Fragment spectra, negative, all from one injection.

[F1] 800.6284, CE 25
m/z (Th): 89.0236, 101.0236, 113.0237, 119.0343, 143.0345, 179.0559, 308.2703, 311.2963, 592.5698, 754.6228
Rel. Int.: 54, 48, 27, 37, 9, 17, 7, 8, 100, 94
ion: -, -, -, -, C6H7O4-, C6H11O6-, -, C20H39O2-, C38H74NO3-, C44H84NO8- (loss of CH2O2)
-> Ion formula C45H86NO10-; adduct and structure open. (p = 0.99). Retention 726 s.

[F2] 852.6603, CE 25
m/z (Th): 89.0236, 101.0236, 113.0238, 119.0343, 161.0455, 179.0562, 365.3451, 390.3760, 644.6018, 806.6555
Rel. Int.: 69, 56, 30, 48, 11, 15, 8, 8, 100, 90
ion: -, -, -, -, C6H9O5-, C6H11O6-, -, C26H48NO-, C42H78NO3-, C48H88NO8- (loss of CH2O2)
-> Ion formula C49H90NO10-; adduct and structure open. (p = 0.99). Retention 729 s.

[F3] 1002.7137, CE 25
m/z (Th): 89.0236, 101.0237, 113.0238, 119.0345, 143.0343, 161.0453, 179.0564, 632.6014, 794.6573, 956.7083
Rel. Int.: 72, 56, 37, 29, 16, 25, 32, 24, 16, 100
ion: -, -, -, C4H7O4-, -, C6H9O5-, C6H11O6-, C41H78NO3-, -, C53H98NO13- (loss of CH2O2)
-> Ion formula C54H100NO15-; adduct and structure open. (p = 0.97). Retention 729 s.

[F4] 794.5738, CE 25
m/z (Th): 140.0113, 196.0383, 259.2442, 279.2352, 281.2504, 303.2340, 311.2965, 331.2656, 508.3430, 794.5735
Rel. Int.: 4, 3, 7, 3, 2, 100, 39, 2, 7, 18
ion: -, -, C19H31-, -, -, C20H31O2-, C20H39O2-, -, C25H51NO7P-, C45H81NO8P- (precursor)
-> Head-group and chain ions give phosphatidylethanolamine: PE 20:0_20:4, C45H82NO8P, [M-H]-. Retention 729 s.

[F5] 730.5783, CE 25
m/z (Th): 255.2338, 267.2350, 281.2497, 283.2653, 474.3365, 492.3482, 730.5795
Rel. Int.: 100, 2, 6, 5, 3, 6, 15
ion: C16H31O2-, -, C18H33O2-, C18H35O2-, -, C25H51NO6P-, C41H81NO7P- (precursor)
-> Ion formula C41H81NO7P-; adduct and structure open. Likely class: Glycerophospholipids. (p = 0.98). Retention 731 s.

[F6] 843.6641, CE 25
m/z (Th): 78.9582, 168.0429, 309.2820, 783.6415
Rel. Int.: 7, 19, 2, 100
ion: -, C4H11NO4P-, -, C45H88N2O6P- (loss of C2H4O2)
-> Lipid: SM 41:2;O2 (C46H91N2O6P, [M+HCOO]-). Retention 733 s.

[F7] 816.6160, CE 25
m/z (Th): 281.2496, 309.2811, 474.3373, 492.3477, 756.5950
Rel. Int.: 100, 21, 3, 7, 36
ion: C18H33O2-, C20H37O2-, -, C25H51NO6P-, C43H83NO7P- (loss of C2H4O2)
-> Ion C45H87NO9P-, likely [M+HCOO]- of C44H86NO7P; structure open. (p = 0.98). Retention 733 s.

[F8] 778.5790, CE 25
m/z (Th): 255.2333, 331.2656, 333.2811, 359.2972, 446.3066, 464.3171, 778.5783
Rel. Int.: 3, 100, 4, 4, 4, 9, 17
ion: -, C22H35O2-, C22H37O2-, -, C23H45NO5P-, C23H47NO6P-, C45H81NO7P- (precursor)
-> Lipid PE O-40:5 (C45H82NO7P, [M-H]-); chains and positions are not fixed. (p = 0.98). Retention 733 s.

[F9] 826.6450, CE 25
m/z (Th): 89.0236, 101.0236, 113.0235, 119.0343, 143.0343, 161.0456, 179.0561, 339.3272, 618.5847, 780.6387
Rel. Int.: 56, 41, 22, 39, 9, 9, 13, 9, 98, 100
ion: -, -, -, -, -, C6H9O5-, C6H11O6-, C22H43O2-, C40H76NO3-, C46H86NO8- (loss of CH2O2)
-> Ion formula C47H88NO10-; adduct and structure open. (p = 0.97). Retention 735 s.

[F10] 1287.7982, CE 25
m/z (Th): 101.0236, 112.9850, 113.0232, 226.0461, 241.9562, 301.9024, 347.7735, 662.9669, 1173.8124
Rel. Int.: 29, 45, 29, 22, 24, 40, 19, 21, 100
ion: -, C2F3O2-, C3H4F3O-, -, -, -, -, -, C61H114F3NO16-•
-> Ion formula C64H114F3N2O20-; adduct and structure open. Another ion of the same compound would help confirm this. (p = 0.90). Retention 735 s.

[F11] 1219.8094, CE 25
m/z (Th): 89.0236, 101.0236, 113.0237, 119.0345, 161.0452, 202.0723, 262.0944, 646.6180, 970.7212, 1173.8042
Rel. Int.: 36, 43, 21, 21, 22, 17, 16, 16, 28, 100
ion: -, -, -, C4H7O4-, C6H9O5-, C8H12NO5-, C10H16NO7-, -, C54H100NO13-, C62H113N2O18- (loss of CH2O2)
-> Ion formula C63H115N2O20-; adduct and structure open. Likely class: Sphingolipids. (p = 0.94). Retention 736 s.

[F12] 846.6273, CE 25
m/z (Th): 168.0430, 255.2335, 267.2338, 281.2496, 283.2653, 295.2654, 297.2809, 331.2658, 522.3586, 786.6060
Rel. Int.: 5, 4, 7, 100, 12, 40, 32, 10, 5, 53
ion: C4H11NO4P-, C16H31O2-, C17H31O2-, C18H33O2-, C18H35O2-, C19H35O2-, C19H37O2-, C22H35O2-, C26H53NO7P-, C44H85NO8P- (loss of C2H4O2)
-> Lipid: PC 37:1 (C45H88NO8P, [M+HCOO]-). Retention 736 s.

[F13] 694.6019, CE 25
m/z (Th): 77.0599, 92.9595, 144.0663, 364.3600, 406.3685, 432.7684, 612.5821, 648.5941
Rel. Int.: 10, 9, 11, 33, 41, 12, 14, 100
ion: -, -, C6H10NO3-, C24H46NO-, -, -, -, C41H78NO4- (loss of CH2O2)
-> Ion formula C42H80NO6-; adduct and structure open. (p = 0.99). Retention 737 s.

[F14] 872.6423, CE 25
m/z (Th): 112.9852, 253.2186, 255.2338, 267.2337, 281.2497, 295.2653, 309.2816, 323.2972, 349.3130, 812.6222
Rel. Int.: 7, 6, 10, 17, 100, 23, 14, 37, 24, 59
ion: -, C16H29O2-, C16H31O2-, C17H31O2-, C18H33O2-, C19H35O2-, C20H37O2-, C21H39O2-, C23H41O2-, C46H87NO8P- (loss of C2H4O2)
-> PC 39:2, C47H90NO8P, [M+HCOO]-; phosphatidylcholine by its class-specific fragments. Only the total of carbons and double bonds is known. Retention 737 s.

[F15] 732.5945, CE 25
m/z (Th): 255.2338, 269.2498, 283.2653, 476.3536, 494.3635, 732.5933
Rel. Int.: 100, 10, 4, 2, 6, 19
ion: C16H31O2-, C17H33O2-, C18H35O2-, -, C25H53NO6P-, C41H83NO7P- (precursor)
-> Ion formula C41H83NO7P-; adduct and structure open. Likely class: Glycerophospholipids. (p = 1.00). Retention 738 s.

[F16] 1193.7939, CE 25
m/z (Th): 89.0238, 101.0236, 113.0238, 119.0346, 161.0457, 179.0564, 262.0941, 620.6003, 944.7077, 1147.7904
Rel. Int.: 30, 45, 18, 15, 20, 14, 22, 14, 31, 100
ion: C3H5O3-, -, C5H5O3-, C4H7O4-, C6H9O5-, C6H11O6-, C10H16NO7-, -, C52H98NO13-, C60H111N2O18- (loss of CH2O2)
-> Ion formula C61H113N2O20-; adduct and structure open. Likely class: Sphingolipids. (p = 0.97). Retention 740 s.

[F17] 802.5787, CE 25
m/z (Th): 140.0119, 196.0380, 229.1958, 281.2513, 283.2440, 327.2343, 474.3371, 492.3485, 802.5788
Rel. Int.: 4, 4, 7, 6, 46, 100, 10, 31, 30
ion: C2H7NO4P-, -, -, -, C21H31-, C22H31O2-, C25H49NO5P-, -, C47H81NO7P- (precursor)
-> Ion formula C47H81NO7P-; adduct and structure open. (p = 0.99). Retention 740 s.

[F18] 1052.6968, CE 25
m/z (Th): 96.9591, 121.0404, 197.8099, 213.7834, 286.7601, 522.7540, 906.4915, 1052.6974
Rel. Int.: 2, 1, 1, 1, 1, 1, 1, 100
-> No confident match or formula. Retention 742 s.

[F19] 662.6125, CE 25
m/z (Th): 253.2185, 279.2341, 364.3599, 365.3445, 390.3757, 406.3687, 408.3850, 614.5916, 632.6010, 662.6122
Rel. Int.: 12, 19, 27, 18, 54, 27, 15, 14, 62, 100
ion: C16H29O2-, C18H31O2-, C24H46NO-, C24H45O2-, C26H48NO-, -, C26H50NO2-, C41H76NO2- (loss of CH4O2), C41H78NO3- (loss of CH2O), C42H80NO4- (precursor)
-> Ion formula C42H80NO4-; adduct and structure open. (p = 0.99). Retention 744 s.

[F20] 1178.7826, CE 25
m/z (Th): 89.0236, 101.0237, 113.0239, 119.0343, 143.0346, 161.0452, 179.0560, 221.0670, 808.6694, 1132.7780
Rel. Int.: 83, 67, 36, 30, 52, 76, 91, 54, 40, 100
ion: -, -, C5H5O3-, -, C6H7O4-, C6H9O5-, C6H11O6-, C8H13O7-, C48H90NO8-, C60H110NO18- (loss of CH2O2)
-> Ion formula C61H112NO20-; adduct and structure open. (p = 0.98). Retention 744 s.

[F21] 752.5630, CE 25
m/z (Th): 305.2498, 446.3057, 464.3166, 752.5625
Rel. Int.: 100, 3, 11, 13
ion: C20H33O2-, -, C23H47NO6P-, C43H79NO7P- (precursor)
-> Ion C43H79NO7P-, likely [M-H]- of C43H80NO7P; structure open. (p = 1.00). Retention 744 s.

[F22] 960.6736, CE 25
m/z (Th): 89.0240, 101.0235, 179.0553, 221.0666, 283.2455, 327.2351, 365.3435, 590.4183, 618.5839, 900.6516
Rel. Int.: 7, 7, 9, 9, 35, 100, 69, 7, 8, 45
ion: C3H5O3-, -, -, C8H13O7-, -, -, C24H45O2-, -, C40H76NO3-, C53H91NO8P- (loss of C2H4O2)
-> PC 22:6_24:1, C54H94NO8P, [M+HCOO]-; phosphatidylcholine by its class-specific fragments. Double-bond positions are not determined. Retention 747 s.

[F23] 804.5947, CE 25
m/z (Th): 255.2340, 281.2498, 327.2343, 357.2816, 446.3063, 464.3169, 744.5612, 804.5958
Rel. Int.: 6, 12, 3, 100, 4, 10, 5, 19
ion: C16H31O2-, C18H33O2-, -, C24H37O2-, -, C23H47NO6P-, -, C47H83NO7P- (precursor)
-> Ion formula C47H83NO7P-; adduct and structure open. Likely class: Glycerophospholipids. (p = 1.00). Retention 747 s.

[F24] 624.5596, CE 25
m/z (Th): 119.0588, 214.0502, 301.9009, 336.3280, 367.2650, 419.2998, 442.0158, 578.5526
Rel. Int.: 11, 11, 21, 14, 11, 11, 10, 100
ion: -, -, -, C22H42NO-, -, -, -, C37H72NO3- (loss of CH2O2)
-> Ion formula C38H74NO5-; adduct and structure open. (p = 0.91). Retention 748 s.

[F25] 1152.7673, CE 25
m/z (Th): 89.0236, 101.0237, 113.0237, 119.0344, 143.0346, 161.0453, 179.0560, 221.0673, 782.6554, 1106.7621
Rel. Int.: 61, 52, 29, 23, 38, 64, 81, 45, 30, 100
ion: -, -, -, C4H7O4-, C6H7O4-, C6H9O5-, C6H11O6-, C8H13O7-, C46H88NO8-, C58H108NO18- (loss of CH2O2)
-> Ion formula C59H110NO20-; adduct and structure open. Another ion of the same compound would help confirm this. (p = 0.95). Retention 748 s.

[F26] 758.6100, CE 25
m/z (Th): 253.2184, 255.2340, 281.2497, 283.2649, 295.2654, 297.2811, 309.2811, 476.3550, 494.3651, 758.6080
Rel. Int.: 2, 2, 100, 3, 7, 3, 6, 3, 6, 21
ion: -, -, C18H33O2-, -, C19H35O2-, -, C20H37O2-, -, -, C43H85NO7P- (precursor)
-> Ion formula C43H85NO7P-; adduct and structure open. Likely class: Glycerophospholipids. (p = 0.99). Retention 748 s.

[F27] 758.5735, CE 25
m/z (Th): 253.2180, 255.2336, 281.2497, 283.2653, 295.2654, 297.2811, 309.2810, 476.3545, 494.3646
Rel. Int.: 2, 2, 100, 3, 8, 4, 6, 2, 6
ion: -, -, C18H33O2-, -, C19H35O2-, -, C20H37O2-, -, C25H53NO6P-
-> Ion C42H81NO8P-, likely [M-H]- of C42H82NO8P; structure open. (p = 0.97). Retention 749 s.

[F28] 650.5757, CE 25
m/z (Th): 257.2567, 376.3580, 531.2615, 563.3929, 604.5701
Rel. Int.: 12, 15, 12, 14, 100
ion: -, -, -, -, C39H74NO3- (loss of CH2O2)
-> Ion formula C40H76NO5-; adduct and structure open. (p = 0.99). Retention 749 s.

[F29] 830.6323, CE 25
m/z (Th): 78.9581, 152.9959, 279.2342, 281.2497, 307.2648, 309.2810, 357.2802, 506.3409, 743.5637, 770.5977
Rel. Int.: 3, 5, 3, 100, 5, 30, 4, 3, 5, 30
ion: -, C3H6O5P-, -, C18H33O2-, C20H35O2-, C20H37O2-, C24H37O2-, -, C42H80O8P- (loss of C4H9NO), -
-> Ion formula C46H89NO9P-; adduct and structure open. Another ion of the same compound would help confirm this. (p = 0.94). Retention 751 s.

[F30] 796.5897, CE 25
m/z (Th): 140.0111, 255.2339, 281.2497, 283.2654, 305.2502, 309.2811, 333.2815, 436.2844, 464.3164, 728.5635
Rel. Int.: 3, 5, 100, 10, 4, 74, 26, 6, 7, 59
ion: -, C16H31O2-, C18H33O2-, C18H35O2-, -, C20H37O2-, C22H37O2-, C21H43NO6P-, C23H47NO6P-, C41H79NO7P- (loss of C4H4O)
-> Ion C45H83NO8P-, likely [M-H]- of C45H84NO8P; structure open. Likely class: Glycerophospholipids. (p = 0.97). Retention 753 s.

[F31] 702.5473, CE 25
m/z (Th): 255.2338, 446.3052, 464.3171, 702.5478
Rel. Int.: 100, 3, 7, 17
ion: C16H31O2-, -, C23H47NO6P-, C39H77NO7P- (precursor)
-> Ion formula C39H77NO7P-; adduct and structure open. Likely class: Glycerophospholipids. (p = 0.99). Retention 754 s.

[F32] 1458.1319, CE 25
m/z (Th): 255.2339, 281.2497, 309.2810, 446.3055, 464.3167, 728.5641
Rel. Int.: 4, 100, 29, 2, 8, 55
ion: -, C18H33O2-, C20H37O2-, -, C23H47NO6P-, -
-> Ion formula C82H159N2O14P2-; adduct and structure open. Another ion of the same compound would help confirm this. (p = 0.98). Retention 754 s.

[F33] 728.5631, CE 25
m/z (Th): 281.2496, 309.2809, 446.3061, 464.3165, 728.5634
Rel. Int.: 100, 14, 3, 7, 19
ion: C18H33O2-, C20H37O2-, -, C23H47NO6P-, C41H79NO7P- (precursor)
-> Ion formula C41H79NO7P-; adduct and structure open. (p = 1.00). Retention 756 s.

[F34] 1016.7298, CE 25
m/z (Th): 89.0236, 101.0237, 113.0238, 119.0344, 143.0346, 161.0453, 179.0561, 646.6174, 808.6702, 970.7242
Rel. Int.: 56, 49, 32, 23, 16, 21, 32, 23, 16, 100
ion: -, -, -, C4H7O4-, C6H7O4-, C6H9O5-, C6H11O6-, C42H80NO3-, C48H90NO8-, C54H100NO13- (loss of CH2O2)
-> Ion formula C55H102NO15-; adduct and structure open. (p = 0.98). Retention 757 s.

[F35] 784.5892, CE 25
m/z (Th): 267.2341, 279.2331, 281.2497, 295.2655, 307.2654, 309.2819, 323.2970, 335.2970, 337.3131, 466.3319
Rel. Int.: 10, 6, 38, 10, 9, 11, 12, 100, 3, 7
ion: C17H31O2-, C18H31O2-, C18H33O2-, C19H35O2-, C20H35O2-, C20H37O2-, C21H39O2-, C22H39O2-, -, C23H49NO6P-
-> Level 3: PE 39:2 | C44H84NO8P | [M-H]-. Retention 757 s.

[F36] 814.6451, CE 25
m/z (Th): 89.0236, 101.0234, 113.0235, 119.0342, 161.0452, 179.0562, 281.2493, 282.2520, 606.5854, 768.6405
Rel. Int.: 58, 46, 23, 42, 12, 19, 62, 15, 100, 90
ion: -, -, -, -, C6H9O5-, C6H11O6-, C18H33O2-, -, C39H76NO3-, C45H86NO8- (loss of CH2O2)
-> Ion formula C46H88NO10-; adduct and structure open. (p = 0.97). Retention 758 s.

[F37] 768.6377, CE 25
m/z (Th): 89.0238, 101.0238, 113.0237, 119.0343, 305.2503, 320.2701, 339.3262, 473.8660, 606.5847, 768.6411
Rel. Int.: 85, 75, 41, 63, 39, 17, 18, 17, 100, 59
ion: C3H5O3-, C4H5O3-, -, -, C20H33O2-, -, -, -, C39H76NO3-, C45H86NO8- (precursor)
-> Lipid HexCer 39:1;O2 (C45H87NO8, [M-H]-); chains and positions are not fixed. (p = 0.90). Retention 760 s.

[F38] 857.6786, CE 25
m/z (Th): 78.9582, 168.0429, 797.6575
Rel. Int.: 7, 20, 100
ion: -, C4H11NO4P-, C46H90N2O6P- (loss of C2H4O2)
-> Lipid SM 42:2;O2 (C47H93N2O6P, [M+HCOO]-); chains and positions are not fixed. (p = 1.00). Retention 763 s.

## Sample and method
Organism or sample type: Homo sapiens
MS platform: ABI Sciex 6600 TripleTOF
Strain: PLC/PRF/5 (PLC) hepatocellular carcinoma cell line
Material: Cultured cells
Genotype: wild type
Sample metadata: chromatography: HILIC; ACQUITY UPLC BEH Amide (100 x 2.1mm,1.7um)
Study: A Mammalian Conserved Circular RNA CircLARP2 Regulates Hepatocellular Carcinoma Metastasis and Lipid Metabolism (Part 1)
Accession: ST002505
